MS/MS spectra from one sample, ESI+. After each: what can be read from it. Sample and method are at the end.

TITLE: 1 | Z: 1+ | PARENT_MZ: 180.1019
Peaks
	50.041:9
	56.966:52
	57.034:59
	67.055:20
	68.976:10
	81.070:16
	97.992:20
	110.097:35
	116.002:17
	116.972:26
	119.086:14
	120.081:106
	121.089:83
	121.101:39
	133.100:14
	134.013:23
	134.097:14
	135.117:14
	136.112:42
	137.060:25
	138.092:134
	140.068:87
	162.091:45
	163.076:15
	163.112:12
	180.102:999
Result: Ion formula C10H14NO2+; adduct and structure open. Retention time: 301 s.
Assigned peaks: 57.034: C3H5O+ | 67.055: C5H7+ | 81.070: C6H9+ (C4H5NO2 lost) | 110.097: C7H12N+ (C3H2O2 lost) | 119.086: C9H11+ (CH3NO2 lost) | 120.081: C8H10N+ (C2H4O2 lost) | 121.089: C8H11N+• | 121.101: C9H13+ (CHNO2 lost) | 134.097: C9H12N+ (CH2O2 lost) | 136.112: C9H14N+ (CO2 lost) | 137.060: C8H9O2+ (C2H5N lost) | 138.092: C8H12NO+ (C2H2O lost) | 162.091: C10H12NO+ (H2O lost) | 163.076: C10H11O2+ (NH3 lost) | 180.102: C10H14NO2+ precursor

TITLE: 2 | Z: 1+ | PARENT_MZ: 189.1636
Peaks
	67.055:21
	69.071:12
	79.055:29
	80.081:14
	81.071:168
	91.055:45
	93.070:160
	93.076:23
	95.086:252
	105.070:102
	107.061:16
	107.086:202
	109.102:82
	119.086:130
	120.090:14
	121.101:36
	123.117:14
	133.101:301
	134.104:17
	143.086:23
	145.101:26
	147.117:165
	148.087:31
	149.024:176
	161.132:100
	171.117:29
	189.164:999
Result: Ion formula C14H21+; adduct and structure open. Retention time: 402 s.
Assigned peaks: 67.055: C5H7+ | 79.055: C6H7+ | 81.071: C6H9+ | 91.055: C7H7+ (C7H14 lost) | 93.070: C7H9+ (C7H12 lost) | 95.086: C7H11+ (C7H10 lost) | 105.070: C8H9+ (C6H12 lost) | 107.086: C8H11+ (C6H10 lost) | 109.102: C8H13+ (C6H8 lost) | 119.086: C9H11+ (C5H10 lost) | 121.101: C9H13+ (C5H8 lost) | 123.117: C9H15+ (C5H6 lost) | 133.101: C10H13+ (C4H8 lost) | 145.101: C11H13+ (C3H8 lost) | 147.117: C11H15+ (C3H6 lost) | 161.132: C12H17+ (C2H4 lost) | 189.164: C14H21+ precursor

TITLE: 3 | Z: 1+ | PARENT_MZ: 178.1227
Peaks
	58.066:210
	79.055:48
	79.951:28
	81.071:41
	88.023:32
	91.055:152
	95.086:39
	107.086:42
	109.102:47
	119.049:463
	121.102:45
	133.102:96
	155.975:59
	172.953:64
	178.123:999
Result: Ion formula C11H16NO+; adduct and structure open. Retention time: 356 s.
Assigned peaks: 58.066: C3H8N+ | 79.055: C6H7+ (C5H9NO lost) | 81.071: C6H9+ (C5H7NO lost) | 91.055: C7H7+ (C4H9NO lost) | 95.086: C7H11+ (C4H5NO lost) | 107.086: C8H11+ (C3H5NO lost) | 109.102: C8H13+ (C3H3NO lost) | 119.049: C8H7O+ (C3H9N lost) | 121.102: C9H13+ (C2H3NO lost) | 133.102: C10H13+ (CH3NO lost) | 178.123: C11H16NO+ precursor
Possible structures for C11H16NO [M]+ (probability): (3-formylphenyl)methyl-trimethylazanium, C[N+](C)(C)Cc1cccc(C=O)c1 (34%) | (2-formylphenyl)methyl-trimethylazanium, C[N+](C)(C)Cc1ccccc1C=O (27%) | trimethyl(phenacyl)azanium, C[N+](C)(C)CC(=O)c1ccccc1 (16%) | (4-formylphenyl)methyl-trimethylazanium, C[N+](C)(C)Cc1ccc(C=O)cc1 (4%) | something else (19%)

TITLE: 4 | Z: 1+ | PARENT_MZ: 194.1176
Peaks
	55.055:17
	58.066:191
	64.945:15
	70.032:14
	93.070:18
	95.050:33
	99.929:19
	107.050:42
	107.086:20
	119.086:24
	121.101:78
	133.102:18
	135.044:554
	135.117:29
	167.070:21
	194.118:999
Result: Ion formula C11H16NO2+; adduct and structure open. Retention time: 366 s.
Assigned peaks: 58.066: C3H8N+ | 95.050: C6H7O+ (C5H9NO lost) | 107.050: C7H7O+ (C4H9NO lost) | 119.086: C9H11+ (C2H5NO2 lost) | 121.101: C9H13+ (C2H3NO2 lost) | 135.044: C8H7O2+ (C3H9N lost) | 135.117: C10H15+ (CHNO2 lost) | 194.118: C11H16NO2+ precursor
Possible structures for C11H16NO2 [M]+ (probability): (4-carboxyphenyl)methyl-trimethylazanium, C[N+](C)(C)Cc1ccc(C(=O)O)cc1 (30%) | something else (70%)

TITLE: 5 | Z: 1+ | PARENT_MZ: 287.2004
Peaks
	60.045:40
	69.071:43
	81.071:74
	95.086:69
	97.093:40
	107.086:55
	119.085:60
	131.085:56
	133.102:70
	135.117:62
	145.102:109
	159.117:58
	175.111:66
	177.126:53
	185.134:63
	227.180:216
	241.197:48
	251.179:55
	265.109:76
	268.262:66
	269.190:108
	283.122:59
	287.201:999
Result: Ion formula C19H27O2+; adduct and structure open. Retention time: 347 s.
Assigned peaks: 69.071: C5H9+ | 81.071: C6H9+ | 95.086: C7H11+ | 107.086: C8H11+ | 119.085: C9H11+ | 131.085: C10H11+ | 133.102: C10H13+ | 135.117: C10H15+ | 145.102: C11H13+ | 159.117: C12H15+ | 185.134: C14H17+ | 227.180: C17H23+ (C2H4O2 lost) | 269.190: C19H25O+ (H2O lost) | 287.201: C19H27O2+ precursor
Possible structures (probability): CC12CCC3C(CC(O)C4=CCCCC43CO)C1CCC2=O as [M+H-H2O]+ (13%) | CC12CCC3C(CC=C4CC(O)CCC43C=O)C1CCC2O as [M+H-H2O]+ (12%) | CC12CCC3C(CC(=O)C4CC=CCC43C)C1CCC2=O as [M+H]+ (5%) | something else (70%)

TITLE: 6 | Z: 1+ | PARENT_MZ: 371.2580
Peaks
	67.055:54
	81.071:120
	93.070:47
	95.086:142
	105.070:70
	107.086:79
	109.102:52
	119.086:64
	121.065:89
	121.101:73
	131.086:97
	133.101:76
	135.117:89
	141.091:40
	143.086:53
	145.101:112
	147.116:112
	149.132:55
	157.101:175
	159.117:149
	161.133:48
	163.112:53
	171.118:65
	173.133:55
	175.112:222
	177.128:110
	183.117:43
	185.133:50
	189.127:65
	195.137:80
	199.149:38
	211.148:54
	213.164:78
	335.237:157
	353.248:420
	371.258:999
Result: Ion formula C24H35O3+; adduct and structure open. Retention time: 293 s.
Assigned peaks: 67.055: C5H7+ | 81.071: C6H9+ | 93.070: C7H9+ | 95.086: C7H11+ | 105.070: C8H9+ | 107.086: C8H11+ | 109.102: C8H13+ | 119.086: C9H11+ | 121.065: C8H9O+ | 121.101: C9H13+ | 131.086: C10H11+ | 133.101: C10H13+ | 135.117: C10H15+ | 141.091: C8H13O2+ | 143.086: C11H11+ | 145.101: C11H13+ | 147.116: C11H15+ | 149.132: C11H17+ | 157.101: C12H13+ | 159.117: C12H15+ | 161.133: C12H17+ | 163.112: C11H15O+ | 171.118: C13H15+ | 173.133: C13H17+ | 175.112: C12H15O+ | 177.128: C12H17O+ | 183.117: C14H15+ | 185.133: C14H17+ | 189.127: C13H17O+ | 199.149: C15H19+ | 213.164: C16H21+ | 353.248: C24H33O2+ (H2O lost) | 371.258: C24H35O3+ precursor

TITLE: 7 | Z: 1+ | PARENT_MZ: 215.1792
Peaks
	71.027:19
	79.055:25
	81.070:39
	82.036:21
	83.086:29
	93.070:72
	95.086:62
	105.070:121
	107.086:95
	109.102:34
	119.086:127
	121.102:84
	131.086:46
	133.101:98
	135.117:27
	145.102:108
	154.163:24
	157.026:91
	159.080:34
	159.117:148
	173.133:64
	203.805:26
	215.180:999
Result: Ion formula C16H23+; adduct and structure open. Retention time: 401 s.
Assigned peaks: 79.055: C6H7+ | 81.070: C6H9+ | 83.086: C6H11+ | 93.070: C7H9+ | 95.086: C7H11+ | 105.070: C8H9+ | 107.086: C8H11+ | 109.102: C8H13+ | 119.086: C9H11+ (C7H12 lost) | 121.102: C9H13+ (C7H10 lost) | 131.086: C10H11+ (C6H12 lost) | 133.101: C10H13+ (C6H10 lost) | 135.117: C10H15+ (C6H8 lost) | 145.102: C11H13+ (C5H10 lost) | 159.117: C12H15+ (C4H8 lost) | 173.133: C13H17+ (C3H6 lost) | 215.180: C16H23+ precursor

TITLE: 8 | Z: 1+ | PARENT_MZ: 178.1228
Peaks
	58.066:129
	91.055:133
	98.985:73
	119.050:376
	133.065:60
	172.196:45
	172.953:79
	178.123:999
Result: Ion formula C11H16NO+; adduct and structure open. Retention time: 86 s.
Assigned peaks: 58.066: C3H8N+ | 91.055: C7H7+ (C4H9NO lost) | 119.050: C8H7O+ (C3H9N lost) | 133.065: C9H9O+ (C2H7N lost) | 178.123: C11H16NO+ precursor
Possible structures for C11H16NO [M]+ (probability): (3-formylphenyl)methyl-trimethylazanium, C[N+](C)(C)Cc1cccc(C=O)c1 (34%) | (2-formylphenyl)methyl-trimethylazanium, C[N+](C)(C)Cc1ccccc1C=O (27%) | trimethyl(phenacyl)azanium, C[N+](C)(C)CC(=O)c1ccccc1 (16%) | (4-formylphenyl)methyl-trimethylazanium, C[N+](C)(C)Cc1ccc(C=O)cc1 (4%) | something else (19%)

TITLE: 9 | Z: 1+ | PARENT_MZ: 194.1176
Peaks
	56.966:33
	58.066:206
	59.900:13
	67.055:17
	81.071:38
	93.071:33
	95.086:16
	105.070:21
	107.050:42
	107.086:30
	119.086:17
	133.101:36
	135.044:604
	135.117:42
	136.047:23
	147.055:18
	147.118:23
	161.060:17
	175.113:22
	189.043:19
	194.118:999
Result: Ion formula C11H16NO2+; adduct and structure open. Retention time: 301 s.
Assigned peaks: 58.066: C3H8N+ | 81.071: C6H9+ | 93.071: C7H9+ | 107.050: C7H7O+ (C4H9NO lost) | 107.086: C8H11+ (C3H5NO2 lost) | 133.101: C10H13+ (CH3NO2 lost) | 135.044: C8H7O2+ (C3H9N lost) | 135.117: C10H15+ (CHNO2 lost) | 194.118: C11H16NO2+ precursor
Possible structures for C11H16NO2 [M]+ (probability): (4-carboxyphenyl)methyl-trimethylazanium, C[N+](C)(C)Cc1ccc(C(=O)O)cc1 (30%) | something else (70%)

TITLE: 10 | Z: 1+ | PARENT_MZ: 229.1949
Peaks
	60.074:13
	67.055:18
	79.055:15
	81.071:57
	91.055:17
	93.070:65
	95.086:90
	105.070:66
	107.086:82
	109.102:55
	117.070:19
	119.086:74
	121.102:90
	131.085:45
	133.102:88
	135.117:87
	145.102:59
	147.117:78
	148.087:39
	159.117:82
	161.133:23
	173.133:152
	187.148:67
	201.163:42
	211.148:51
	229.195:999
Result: Ion formula C17H25+; adduct and structure open. Retention time: 401 s.
Assigned peaks: 67.055: C5H7+ | 79.055: C6H7+ | 81.071: C6H9+ | 91.055: C7H7+ | 93.070: C7H9+ | 95.086: C7H11+ | 105.070: C8H9+ | 107.086: C8H11+ | 109.102: C8H13+ | 117.070: C9H9+ | 119.086: C9H11+ | 121.102: C9H13+ | 131.085: C10H11+ (C7H14 lost) | 133.102: C10H13+ (C7H12 lost) | 135.117: C10H15+ (C7H10 lost) | 145.102: C11H13+ (C6H12 lost) | 147.117: C11H15+ (C6H10 lost) | 159.117: C12H15+ (C5H10 lost) | 161.133: C12H17+ (C5H8 lost) | 173.133: C13H17+ (C4H8 lost) | 187.148: C14H19+ (C3H6 lost) | 201.163: C15H21+ (C2H4 lost) | 229.195: C17H25+ precursor

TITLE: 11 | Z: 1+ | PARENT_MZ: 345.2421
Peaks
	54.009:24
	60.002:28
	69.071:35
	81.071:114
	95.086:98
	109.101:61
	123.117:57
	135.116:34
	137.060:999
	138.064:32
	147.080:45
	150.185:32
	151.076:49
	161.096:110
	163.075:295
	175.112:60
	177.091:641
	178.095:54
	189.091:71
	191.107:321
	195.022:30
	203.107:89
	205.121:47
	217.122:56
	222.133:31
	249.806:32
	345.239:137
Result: Ion formula C22H33O3+; adduct and structure open. Retention time: 388 s.
Assigned peaks: 81.071: C6H9+ | 95.086: C7H11+ | 109.101: C8H13+ | 123.117: C9H15+ | 137.060: C8H9O2+ | 147.080: C10H11O+ | 151.076: C9H11O2+ | 161.096: C11H13O+ | 163.075: C10H11O2+ | 175.112: C12H15O+ | 177.091: C11H13O2+ | 189.091: C12H13O2+ | 191.107: C12H15O2+ | 203.107: C13H15O2+ | 217.122: C14H17O2+

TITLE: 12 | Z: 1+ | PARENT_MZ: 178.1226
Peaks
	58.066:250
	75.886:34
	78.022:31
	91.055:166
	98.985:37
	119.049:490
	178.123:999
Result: Ion formula C11H16NO+; adduct and structure open. Likely class: Benzene and substituted derivatives. Retention time: 116 s.
Assigned peaks: 58.066: C3H8N+ | 91.055: C7H7+ (C4H9NO lost) | 119.049: C8H7O+ (C3H9N lost) | 178.123: C11H16NO+ precursor
Possible structures for C11H16NO [M]+ (probability): (3-formylphenyl)methyl-trimethylazanium, C[N+](C)(C)Cc1cccc(C=O)c1 (34%) | (2-formylphenyl)methyl-trimethylazanium, C[N+](C)(C)Cc1ccccc1C=O (27%) | trimethyl(phenacyl)azanium, C[N+](C)(C)CC(=O)c1ccccc1 (16%) | (4-formylphenyl)methyl-trimethylazanium, C[N+](C)(C)Cc1ccc(C=O)cc1 (4%) | something else (19%)

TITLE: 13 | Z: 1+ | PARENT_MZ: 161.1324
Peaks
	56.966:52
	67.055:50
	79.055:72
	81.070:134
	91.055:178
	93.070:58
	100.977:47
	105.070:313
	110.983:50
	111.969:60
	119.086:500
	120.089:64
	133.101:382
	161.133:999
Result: Ion formula C12H17+; adduct and structure open. Retention time: 374 s.
Assigned peaks: 67.055: C5H7+ (C7H10 lost) | 79.055: C6H7+ (C6H10 lost) | 81.070: C6H9+ (C6H8 lost) | 91.055: C7H7+ (C5H10 lost) | 93.070: C7H9+ (C5H8 lost) | 105.070: C8H9+ (C4H8 lost) | 119.086: C9H11+ (C3H6 lost) | 133.101: C10H13+ (C2H4 lost) | 161.133: C12H17+ precursor

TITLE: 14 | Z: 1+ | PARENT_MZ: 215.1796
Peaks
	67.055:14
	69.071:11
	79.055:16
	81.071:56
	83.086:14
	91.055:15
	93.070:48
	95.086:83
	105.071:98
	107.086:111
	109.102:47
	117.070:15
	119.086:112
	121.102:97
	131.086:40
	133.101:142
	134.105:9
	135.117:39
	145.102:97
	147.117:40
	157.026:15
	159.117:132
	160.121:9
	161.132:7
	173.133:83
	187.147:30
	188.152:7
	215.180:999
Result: Ion formula C16H23+; adduct and structure open. Retention time: 342 s.
Assigned peaks: 67.055: C5H7+ | 69.071: C5H9+ | 79.055: C6H7+ | 81.071: C6H9+ | 83.086: C6H11+ | 91.055: C7H7+ | 93.070: C7H9+ | 95.086: C7H11+ | 105.071: C8H9+ | 107.086: C8H11+ | 109.102: C8H13+ | 117.070: C9H9+ (C7H14 lost) | 119.086: C9H11+ (C7H12 lost) | 121.102: C9H13+ (C7H10 lost) | 131.086: C10H11+ (C6H12 lost) | 133.101: C10H13+ (C6H10 lost) | 135.117: C10H15+ (C6H8 lost) | 145.102: C11H13+ (C5H10 lost) | 147.117: C11H15+ (C5H8 lost) | 159.117: C12H15+ (C4H8 lost) | 161.132: C12H17+ (C4H6 lost) | 173.133: C13H17+ (C3H6 lost) | 215.180: C16H23+ precursor

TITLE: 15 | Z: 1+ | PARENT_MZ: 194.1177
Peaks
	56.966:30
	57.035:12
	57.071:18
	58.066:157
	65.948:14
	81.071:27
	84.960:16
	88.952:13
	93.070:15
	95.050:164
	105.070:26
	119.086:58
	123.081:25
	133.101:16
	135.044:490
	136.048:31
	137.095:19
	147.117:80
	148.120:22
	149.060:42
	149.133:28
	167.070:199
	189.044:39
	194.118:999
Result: Ion formula C11H16NO2+; adduct and structure open. Retention time: 335 s.
Assigned peaks: 58.066: C3H8N+ | 81.071: C6H9+ | 95.050: C6H7O+ (C5H9NO lost) | 105.070: C8H9+ (C3H7NO2 lost) | 119.086: C9H11+ (C2H5NO2 lost) | 123.081: C8H11O+ (C3H5NO lost) | 135.044: C8H7O2+ (C3H9N lost) | 149.060: C9H9O2+ (C2H7N lost) | 194.118: C11H16NO2+ precursor

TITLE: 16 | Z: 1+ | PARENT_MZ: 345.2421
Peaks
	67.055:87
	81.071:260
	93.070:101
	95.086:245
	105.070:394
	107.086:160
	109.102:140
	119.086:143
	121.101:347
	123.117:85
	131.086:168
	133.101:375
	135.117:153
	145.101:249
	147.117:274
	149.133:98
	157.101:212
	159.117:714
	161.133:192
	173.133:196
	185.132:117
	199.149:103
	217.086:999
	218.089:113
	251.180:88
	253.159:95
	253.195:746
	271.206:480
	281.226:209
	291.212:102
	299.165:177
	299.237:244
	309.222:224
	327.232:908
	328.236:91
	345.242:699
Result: Ion formula C22H33O3+; adduct and structure open. Retention time: 279 s.
Assigned peaks: 67.055: C5H7+ | 81.071: C6H9+ | 93.070: C7H9+ | 95.086: C7H11+ | 105.070: C8H9+ | 107.086: C8H11+ | 109.102: C8H13+ | 119.086: C9H11+ | 121.101: C9H13+ | 123.117: C9H15+ | 131.086: C10H11+ | 133.101: C10H13+ | 135.117: C10H15+ | 145.101: C11H13+ | 147.117: C11H15+ | 149.133: C11H17+ | 157.101: C12H13+ | 159.117: C12H15+ | 161.133: C12H17+ | 173.133: C13H17+ | 185.132: C14H17+ | 199.149: C15H19+ | 217.086: C13H13O3+ | 251.180: C19H23+ (C3H10O3 lost) | 253.195: C19H25+ (C3H8O3 lost) | 271.206: C19H27O+ (C3H6O2 lost) | 291.212: C22H27+ (3 H2O lost) | 309.222: C22H29O+ (2 H2O lost) | 327.232: C22H31O2+ (H2O lost) | 345.242: C22H33O3+ precursor
Possible structures (probability): Dinorhyocholic acid, CC(C(=O)O)C1CCC2C3C(O)C(O)C4CC(O)CCC4(C)C3CCC12C as [M+H-2H2O]+ (17%) | CC1C(=O)OC2CC3C4CCC5CC6OC6CC5(C)C4CCC3(C)C21 as [M+H]+ (9%) | CC1C(=O)OC2CC3C4CCC5CC(O)C(O)CC5(C)C4CCC3(C)C21 as [M+H-H2O]+ (7%) | CC(C(=O)O)C1CCC2C3CC(=O)C45CC4CCC5(C)C3CCC12C as [M+H]+ (4%) | CC1C(=O)OC2CC3C4CCC5CC(=O)CCC5(C)C4CCC3(C)C21 as [M+H]+ (4%) | something else (59%)

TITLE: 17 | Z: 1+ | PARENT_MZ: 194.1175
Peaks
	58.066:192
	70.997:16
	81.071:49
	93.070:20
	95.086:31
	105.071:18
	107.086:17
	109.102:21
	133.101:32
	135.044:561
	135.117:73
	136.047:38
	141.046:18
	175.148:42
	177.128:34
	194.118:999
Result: Ion formula C11H16NO2+; adduct and structure open. Retention time: 397 s.
Assigned peaks: 58.066: C3H8N+ | 81.071: C6H9+ | 95.086: C7H11+ (C4H5NO2 lost) | 133.101: C10H13+ (CH3NO2 lost) | 135.044: C8H7O2+ (C3H9N lost) | 135.117: C10H15+ (CHNO2 lost) | 194.118: C11H16NO2+ precursor
Possible structures for C11H16NO2 [M]+ (probability): (4-carboxyphenyl)methyl-trimethylazanium, C[N+](C)(C)Cc1ccc(C(=O)O)cc1 (30%) | something else (70%)

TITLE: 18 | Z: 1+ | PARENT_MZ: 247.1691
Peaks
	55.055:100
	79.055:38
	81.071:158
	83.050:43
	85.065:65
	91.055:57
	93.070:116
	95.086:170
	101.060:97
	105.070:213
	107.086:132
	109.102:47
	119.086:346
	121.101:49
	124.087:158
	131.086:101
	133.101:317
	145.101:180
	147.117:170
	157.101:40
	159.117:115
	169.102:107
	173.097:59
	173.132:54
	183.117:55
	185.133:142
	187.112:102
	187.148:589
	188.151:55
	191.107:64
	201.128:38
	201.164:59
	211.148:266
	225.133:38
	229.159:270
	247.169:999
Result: Ion formula C16H23O2+; adduct and structure open. Retention time: 344 s.
Assigned peaks: 55.055: C4H7+ | 79.055: C6H7+ | 81.071: C6H9+ | 83.050: C5H7O+ | 85.065: C5H9O+ | 91.055: C7H7+ | 93.070: C7H9+ | 95.086: C7H11+ | 101.060: C5H9O2+ | 105.070: C8H9+ | 107.086: C8H11+ | 109.102: C8H13+ | 119.086: C9H11+ | 121.101: C9H13+ | 131.086: C10H11+ | 133.101: C10H13+ | 145.101: C11H13+ | 147.117: C11H15+ | 157.101: C12H13+ (C4H10O2 lost) | 159.117: C12H15+ (C4H8O2 lost) | 169.102: C13H13+ (C3H10O2 lost) | 173.097: C12H13O+ (C4H10O lost) | 173.132: C13H17+ (C3H6O2 lost) | 183.117: C14H15+ (C2H8O2 lost) | 185.133: C14H17+ (C2H6O2 lost) | 187.112: C13H15O+ (C3H8O lost) | 187.148: C14H19+ (C2H4O2 lost) | 191.107: C12H15O2+ (C4H8 lost) | 201.128: C14H17O+ (C2H6O lost) | 201.164: C15H21+ (CH2O2 lost) | 211.148: C16H19+ (2 H2O lost) | 229.159: C16H21O+ (H2O lost) | 247.169: C16H23O2+ precursor

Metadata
Sample origin: Rattus norvegicus
Instrument: Q Exactive
Material: feces
Strain: Sprague Dawley
Extract: methanol-water methanol-water (1:1)
Treatment: prebiotic diet (GOS and polydextrose)
Method: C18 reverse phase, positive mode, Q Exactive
Time: time point 2
Latitude and longitude as deposited: 42.06 N, 87.67 W
Title: ONR Primary - Stool and Plasma
Accession: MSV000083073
